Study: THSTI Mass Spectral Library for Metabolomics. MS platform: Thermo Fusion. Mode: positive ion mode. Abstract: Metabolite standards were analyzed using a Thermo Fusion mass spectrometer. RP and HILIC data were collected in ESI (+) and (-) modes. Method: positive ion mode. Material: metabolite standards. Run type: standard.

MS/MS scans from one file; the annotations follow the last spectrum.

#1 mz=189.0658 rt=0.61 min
strong (>30%): 133.076 [C8H9N2+ loss of C2O2] 161.071 [C9H9N2O+ loss of CO] 172.063 [C10H8N2O+•] 189.065 [C10H9N2O2+ (precursor)]
medium (5-30%): 106.065 [C7H8N+ loss of C3HNO2] 116.049 [C8H6N+ loss of C2H3NO2] 132.068 [C8H8N2+•] 134.060 [C8H8NO+ loss of C2HNO] 143.060 [C9H7N2+ loss of CH2O2] 144.044 [C9H6NO+ loss of CH3NO] 145.052 [C9H7NO+•] 171.055 [C10H7N2O+ loss of H2O] 172.039 [C10H6NO2+ loss of NH3]
weak (<5%): 79.054 89.038 92.049 93.057 117.057 118.052 124.076 131.060 [C8H7N2+ loss of C2H2O2] 142.052 154.052 160.063 170.047
#2 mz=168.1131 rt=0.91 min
strong (>30%): 109.076 [C6H9N2+ loss of C2H5NO] 168.113 [C8H14N3O+ (precursor)]
medium (5-30%): 68.049 [C4H6N+] 96.068
weak (<5%): 78.084 95.060 [C5H7N2+ loss of C3H7NO] 126.102
#3 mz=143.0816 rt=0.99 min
strong (>30%): 80.049 [C5H6N+ loss of CH5NO2] 82.065 [C5H8N+ loss of CH3NO2] 84.044 [C4H6NO+ loss of C2H5NO] 108.044 [C6H6NO+ loss of H2O + NH3] 125.071 [C6H9N2O+ loss of H2O] 126.055 [C6H8NO2+ loss of NH3]
medium (5-30%): 70.029 [C3H4NO+ loss of C3H7NO] 98.060 [C5H8NO+ loss of CH3NO] 143.081 [C6H11N2O2+ (precursor)]
weak (<5%): 74.079
#4 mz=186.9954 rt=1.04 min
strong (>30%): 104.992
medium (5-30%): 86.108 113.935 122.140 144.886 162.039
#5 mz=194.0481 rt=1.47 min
strong (>30%): 84.044 [C4H6NO+] 130.050 [C5H8NO3+ loss of CH4OS]
medium (5-30%): 74.024 [C2H4NO2+] 102.055 [C4H8NO2+ loss of C2H4O2S]
weak (<5%): 74.060 75.026 107.049 135.044 148.042 149.026 [C5H9O3S+ loss of CH3NO] 166.053

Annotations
1 (189.0658): Ion C10H9N2O2+, likely [M+H]+ of C10H8N2O2; structure open.
Chance of each structure for C10H8N2O2 [M+H]+: furo[2,3-f][1]benzofuran-4,8-diamine, Nc1c2ccoc2c(N)c2ccoc12 0.19; 1,7-dihydropyrrolo[3,2-f]indole-2,6-diol, Oc1cc2cc3cc(O)[nH]c3cc2[nH]1 0.16; 1,5-dihydropyrrolo[2,3-f]indole-4,8-diol, Oc1c2cc[nH]c2c(O)c2cc[nH]c12 0.14; 1,5-dihydropyrrolo[2,3-f]indole-3,7-diol, Oc1c[nH]c2cc3c(O)c[nH]c3cc12 0.11; 1,8-dihydropyrrolo[3,2-g]indole-4,5-diol, Oc1c(O)c2cc[nH]c2c2[nH]ccc12 0.08; something else 0.32
2 (168.1131): Ion C8H14N3O+, likely [M+H]+ of C8H13N3O; structure open.
Chance of each structure for C8H13N3O [M+H]+: N-[2-(1-methylimidazol-4-yl)ethyl]acetamide, CC(=O)NCCc1cn(C)cn1 0.17; CC(=O)N(C)CCc1c[nH]cn1 (in silico) 0.12; N-[2-(2-methyl-1H-imidazol-5-yl)ethyl]acetamide, CC(=O)NCCc1cnc(C)[nH]1 0.09; something else 0.62
3 (143.0816): Ion C6H11N2O2+, likely [M+H]+ of C6H10N2O2; structure open.
4 (186.9954): Unknown.
5 (194.0481): Ion C6H12NO4S+, likely [M+H]+ of C6H11NO4S; structure open.
